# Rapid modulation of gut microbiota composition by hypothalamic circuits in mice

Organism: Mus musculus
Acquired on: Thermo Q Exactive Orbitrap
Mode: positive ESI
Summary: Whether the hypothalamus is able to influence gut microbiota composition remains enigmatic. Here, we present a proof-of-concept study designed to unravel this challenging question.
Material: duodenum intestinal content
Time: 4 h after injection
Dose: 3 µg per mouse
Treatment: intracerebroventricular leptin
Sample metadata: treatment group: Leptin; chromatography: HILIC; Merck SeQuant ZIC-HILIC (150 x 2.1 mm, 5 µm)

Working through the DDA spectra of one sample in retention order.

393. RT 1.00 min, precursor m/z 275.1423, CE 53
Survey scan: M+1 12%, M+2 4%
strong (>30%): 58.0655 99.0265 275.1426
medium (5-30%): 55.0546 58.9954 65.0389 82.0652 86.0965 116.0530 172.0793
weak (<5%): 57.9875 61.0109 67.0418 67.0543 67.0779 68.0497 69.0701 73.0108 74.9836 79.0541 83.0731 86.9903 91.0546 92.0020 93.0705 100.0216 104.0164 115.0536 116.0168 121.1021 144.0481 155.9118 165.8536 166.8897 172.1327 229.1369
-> C12H23N2O3S+; most likely C12H22N2O3S as [M+H]+. No structure assigned.
Annotated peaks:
  m/z 275.1426 precursor
  m/z 172.0793 C8H14NOS+
  m/z 116.0530 C5H10NS+
  m/z 99.0265 C5H7S+
  m/z 86.0965 C5H12N+
  m/z 82.0652 C5H8N+
  m/z 68.0497 C4H6N+
  m/z 65.0389 C5H5+
  m/z 58.9954 C2H3S+
  m/z 58.0655 C3H8N+
  m/z 55.0546 C4H7+
Candidates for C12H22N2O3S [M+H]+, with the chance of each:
  CCC(C)C(NC(=O)C1CSC(C)(C)N1)C(=O)O (in silico) 0.12
  CC(C)CC(NC(=O)C1CSC(C)(C)N1)C(=O)O (in silico) 0.06
  none of these 0.82

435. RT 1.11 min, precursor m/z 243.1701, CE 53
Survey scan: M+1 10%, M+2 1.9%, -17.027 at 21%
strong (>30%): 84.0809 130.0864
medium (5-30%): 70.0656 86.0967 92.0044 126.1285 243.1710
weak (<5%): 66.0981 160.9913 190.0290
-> C12H23N2O3+; most likely C12H22N2O3 as [M+H]+. No structure assigned. Class: Carboxylic acids and derivatives.
Annotated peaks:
  m/z 243.1710 precursor
  m/z 130.0864 C6H12NO2+
  m/z 126.1285 C8H16N+
  m/z 86.0967 C5H12N+
  m/z 84.0809 C5H10N+
  m/z 70.0656 C4H8N+

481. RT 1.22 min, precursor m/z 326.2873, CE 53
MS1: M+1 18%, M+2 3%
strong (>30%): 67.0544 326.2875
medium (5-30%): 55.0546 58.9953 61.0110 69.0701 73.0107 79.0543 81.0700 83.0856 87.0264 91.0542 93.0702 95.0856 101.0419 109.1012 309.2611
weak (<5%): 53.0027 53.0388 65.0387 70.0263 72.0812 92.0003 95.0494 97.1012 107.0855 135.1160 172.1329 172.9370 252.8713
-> Composition C20H40NS+; not identified further.
Annotated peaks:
  m/z 326.2875 precursor
  m/z 309.2611 C20H37S+ (loss of NH3)
  m/z 109.1012 C8H13+
  m/z 107.0855 C8H11+
  m/z 101.0419 C5H9S+
  m/z 97.1012 C7H13+
  m/z 95.0856 C7H11+
  m/z 93.0702 C7H9+
  m/z 91.0542 C7H7+
  m/z 87.0264 C4H7S+
  m/z 83.0856 C6H11+
  m/z 81.0700 C6H9+
  m/z 79.0543 C6H7+
  m/z 73.0107 C3H5S+
  m/z 72.0812 C4H10N+
  m/z 69.0701 C5H9+
  m/z 67.0544 C5H7+
  m/z 65.0387 C5H5+
  m/z 61.0110 C2H5S+
  m/z 58.9953 C2H3S+
  m/z 55.0546 C4H7+
  m/z 53.0388 C4H5+

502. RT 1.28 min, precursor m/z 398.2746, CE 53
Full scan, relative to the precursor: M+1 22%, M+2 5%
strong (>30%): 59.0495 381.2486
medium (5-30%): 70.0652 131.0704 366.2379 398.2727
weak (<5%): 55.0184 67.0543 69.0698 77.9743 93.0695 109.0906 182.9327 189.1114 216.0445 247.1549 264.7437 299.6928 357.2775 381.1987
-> Tentative composition C18H40NO8+.
Annotated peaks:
  m/z 398.2727 precursor
  m/z 381.2486 C18H37O8+ (loss of NH3)
  m/z 131.0704 C6H11O3+
  m/z 67.0543 C5H7+
  m/z 59.0495 C3H7O+
  m/z 55.0184 C3H3O+

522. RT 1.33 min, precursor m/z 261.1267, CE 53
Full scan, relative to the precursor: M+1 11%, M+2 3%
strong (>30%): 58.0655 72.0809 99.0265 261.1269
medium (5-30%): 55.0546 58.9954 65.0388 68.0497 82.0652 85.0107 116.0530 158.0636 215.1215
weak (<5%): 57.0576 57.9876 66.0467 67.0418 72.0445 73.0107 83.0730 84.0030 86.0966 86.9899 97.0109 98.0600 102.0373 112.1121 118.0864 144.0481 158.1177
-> C11H21N2O3S+; most likely C11H20N2O3S as [M+H]+. No structure assigned.
Annotated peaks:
  m/z 261.1269 precursor
  m/z 215.1215 C10H19N2OS+ (loss of CH2O2)
  m/z 158.0636 C7H12NOS+
  m/z 116.0530 C5H10NS+
  m/z 99.0265 C5H7S+
  m/z 85.0107 C4H5S+
  m/z 82.0652 C5H8N+
  m/z 72.0809 C4H10N+
  m/z 68.0497 C4H6N+
  m/z 65.0388 C5H5+
  m/z 58.9954 C2H3S+
  m/z 58.0655 C3H8N+
  m/z 55.0546 C4H7+
Candidates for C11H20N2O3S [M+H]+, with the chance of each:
  CC(C)C(NC(=O)C1CSC(C)(C)N1)C(=O)O (in silico) 0.19
  none of these 0.81

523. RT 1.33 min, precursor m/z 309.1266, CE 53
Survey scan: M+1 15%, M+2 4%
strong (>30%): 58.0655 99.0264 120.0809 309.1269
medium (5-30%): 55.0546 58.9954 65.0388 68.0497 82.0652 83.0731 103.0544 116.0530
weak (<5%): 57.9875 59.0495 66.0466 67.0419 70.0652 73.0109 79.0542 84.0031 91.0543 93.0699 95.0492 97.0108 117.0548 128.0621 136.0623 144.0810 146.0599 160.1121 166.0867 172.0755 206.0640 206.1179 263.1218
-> C15H21N2O3S+; most likely C15H20N2O3S as [M+H]+. No structure assigned. Class: Carboxylic acids and derivatives.
Annotated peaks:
  m/z 309.1269 precursor
  m/z 206.0640 C11H12NOS+
  m/z 120.0809 C8H10N+
  m/z 116.0530 C5H10NS+
  m/z 103.0544 C8H7+
  m/z 99.0264 C5H7S+
  m/z 91.0543 C7H7+
  m/z 82.0652 C5H8N+
  m/z 68.0497 C4H6N+
  m/z 65.0388 C5H5+
  m/z 58.9954 C2H3S+
  m/z 58.0655 C3H8N+
  m/z 55.0546 C4H7+
Candidates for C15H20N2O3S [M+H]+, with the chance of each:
  CC1(C)NC(C(=O)NC(Cc2ccccc2)C(=O)O)CS1 (in silico) 0.20
  none of these 0.80

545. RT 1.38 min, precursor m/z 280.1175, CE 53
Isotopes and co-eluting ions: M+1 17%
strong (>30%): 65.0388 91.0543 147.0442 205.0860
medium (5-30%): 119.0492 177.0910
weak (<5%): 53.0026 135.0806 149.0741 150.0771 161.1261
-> Tentative composition C14H18NO5+. Another ion of the same compound would help confirm this.
Annotated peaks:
  m/z 205.0860 C12H13O3+ (loss of C2H5NO2)
  m/z 177.0910 C11H13O2+
  m/z 147.0442 C9H7O2+
  m/z 135.0806 C9H11O+
  m/z 119.0492 C8H7O+
  m/z 91.0543 C7H7+
  m/z 65.0388 C5H5+

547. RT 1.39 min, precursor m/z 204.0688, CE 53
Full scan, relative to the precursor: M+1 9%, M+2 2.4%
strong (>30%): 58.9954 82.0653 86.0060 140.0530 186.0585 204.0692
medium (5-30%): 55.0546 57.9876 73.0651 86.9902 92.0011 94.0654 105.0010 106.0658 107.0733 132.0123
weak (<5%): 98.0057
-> Composition C8H14NO3S+; not identified further.
Annotated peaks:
  m/z 204.0692 precursor
  m/z 186.0585 C8H12NO2S+ (loss of H2O)
  m/z 140.0530 C7H10NS+ (loss of CH2O2 + H2O)
  m/z 132.0123 C4H6NO2S+ (loss of C4H8O)
  m/z 106.0658 C7H8N+ (loss of CH6O3S)
  m/z 105.0010 C3H5O2S+ (loss of C5H9NO)
  m/z 98.0057 C4H4NS+
  m/z 94.0654 C6H8N+
  m/z 86.9902 C3H3OS+
  m/z 86.0060 C3H4NS+
  m/z 82.0653 C5H8N+
  m/z 73.0651 C4H9O+
  m/z 58.9954 C2H3S+
  m/z 55.0546 C4H7+

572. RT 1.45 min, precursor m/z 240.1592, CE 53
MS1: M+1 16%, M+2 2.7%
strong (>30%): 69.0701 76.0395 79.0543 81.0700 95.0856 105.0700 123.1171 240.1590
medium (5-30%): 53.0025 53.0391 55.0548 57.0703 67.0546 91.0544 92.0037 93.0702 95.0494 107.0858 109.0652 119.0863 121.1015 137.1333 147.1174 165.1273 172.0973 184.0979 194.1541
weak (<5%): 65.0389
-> C13H22NO3+; most likely C13H21NO3 as [M+H]+. No structure assigned.
Annotated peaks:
  m/z 240.1590 precursor
  m/z 194.1541 C12H20NO+ (loss of CH2O2)
  m/z 184.0979 C9H14NO3+ (loss of C4H8)
  m/z 172.0973 C8H14NO3+ (loss of C5H8)
  m/z 165.1273 C11H17O+ (loss of C2H5NO2)
  m/z 147.1174 C11H15+ (loss of C2H7NO3)
  m/z 137.1333 C10H17+
  m/z 123.1171 C9H15+
  m/z 121.1015 C9H13+
  m/z 119.0863 C9H11+
  m/z 109.0652 C7H9O+
  m/z 107.0858 C8H11+
  m/z 105.0700 C8H9+
  m/z 95.0856 C7H11+
  m/z 95.0494 C6H7O+
  m/z 93.0702 C7H9+
  m/z 91.0544 C7H7+
  m/z 81.0700 C6H9+
  m/z 79.0543 C6H7+
  m/z 76.0395 C2H6NO2+
  m/z 69.0701 C5H9+
  m/z 67.0546 C5H7+
  m/z 65.0389 C5H5+
  m/z 57.0703 C4H9+
  m/z 55.0548 C4H7+
  m/z 53.0391 C4H5+
  m/z 53.0025 C3HO+
Candidates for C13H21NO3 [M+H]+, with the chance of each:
  CC(C)=CCCC(C)=CCC(=O)NCC(=O)O (in silico) 0.10
  C=C(C)C(CC=C(C)C)CC(=O)NCC(=O)O (in silico) 0.04
  none of these 0.86

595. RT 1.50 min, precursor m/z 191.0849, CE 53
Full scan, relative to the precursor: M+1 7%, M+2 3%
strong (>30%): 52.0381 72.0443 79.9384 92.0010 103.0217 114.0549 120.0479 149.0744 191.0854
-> Tentative composition C7H15N2O2S+.
Annotated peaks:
  m/z 191.0854 precursor
  m/z 149.0744 C5H13N2OS+ (loss of C2H2O)
  m/z 120.0479 C4H10NOS+ (loss of C3H5NO)
  m/z 114.0549 C5H8NO2+ (loss of C2H7NS)
  m/z 103.0217 C4H7OS+ (loss of C3H8N2O)
  m/z 72.0443 C3H6NO+

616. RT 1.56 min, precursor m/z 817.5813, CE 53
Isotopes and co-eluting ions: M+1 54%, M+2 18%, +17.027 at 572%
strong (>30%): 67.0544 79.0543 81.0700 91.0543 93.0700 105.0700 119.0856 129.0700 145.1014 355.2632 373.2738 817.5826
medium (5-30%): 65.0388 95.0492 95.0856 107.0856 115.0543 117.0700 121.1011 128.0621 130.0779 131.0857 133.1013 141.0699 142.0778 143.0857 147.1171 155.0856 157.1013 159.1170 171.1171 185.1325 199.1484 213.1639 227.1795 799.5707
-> Composition C48H81O10+; not identified further.
Annotated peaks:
  m/z 817.5826 precursor
  m/z 799.5707 C48H79O9+ (loss of H2O)
  m/z 373.2738 C24H37O3+
  m/z 355.2632 C24H35O2+
  m/z 227.1795 C17H23+
  m/z 213.1639 C16H21+
  m/z 199.1484 C15H19+
  m/z 185.1325 C14H17+
  m/z 171.1171 C13H15+
  m/z 159.1170 C12H15+
  m/z 157.1013 C12H13+
  m/z 155.0856 C12H11+
  m/z 147.1171 C11H15+
  m/z 145.1014 C11H13+
  m/z 143.0857 C11H11+
  m/z 142.0778 C11H10+•
  m/z 141.0699 C11H9+
  m/z 133.1013 C10H13+
  m/z 131.0857 C10H11+
  m/z 130.0779 C10H10+•
  m/z 129.0700 C10H9+
  m/z 128.0621 C10H8+•
  m/z 121.1011 C9H13+
  m/z 119.0856 C9H11+
  m/z 117.0700 C9H9+
  m/z 115.0543 C9H7+
  m/z 107.0856 C8H11+
  m/z 105.0700 C8H9+
  m/z 95.0856 C7H11+
  m/z 95.0492 C6H7O+
  m/z 93.0700 C7H9+
  m/z 91.0543 C7H7+
  m/z 81.0700 C6H9+
  m/z 79.0543 C6H7+
  m/z 67.0544 C5H7+
  m/z 65.0388 C5H5+

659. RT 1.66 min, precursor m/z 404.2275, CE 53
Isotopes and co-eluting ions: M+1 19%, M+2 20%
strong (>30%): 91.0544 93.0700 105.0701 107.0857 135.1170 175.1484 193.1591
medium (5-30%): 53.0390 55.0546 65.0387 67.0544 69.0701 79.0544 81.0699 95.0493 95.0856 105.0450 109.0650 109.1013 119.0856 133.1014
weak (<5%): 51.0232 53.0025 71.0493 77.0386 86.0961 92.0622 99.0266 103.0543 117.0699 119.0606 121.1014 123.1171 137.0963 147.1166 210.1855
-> C19H34NO8+; most likely C19H30O8 as [M+NH4]+. No structure assigned.
Annotated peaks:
  m/z 193.1591 C13H21O+
  m/z 175.1484 C13H19+
  m/z 135.1170 C10H15+
  m/z 133.1014 C10H13+
  m/z 119.0856 C9H11+
  m/z 109.1013 C8H13+
  m/z 109.0650 C7H9O+
  m/z 107.0857 C8H11+
  m/z 105.0701 C8H9+
  m/z 95.0856 C7H11+
  m/z 95.0493 C6H7O+
  m/z 93.0700 C7H9+
  m/z 91.0544 C7H7+
  m/z 81.0699 C6H9+
  m/z 79.0544 C6H7+
  m/z 69.0701 C5H9+
  m/z 67.0544 C5H7+
  m/z 65.0387 C5H5+
  m/z 55.0546 C4H7+
  m/z 53.0390 C4H5+
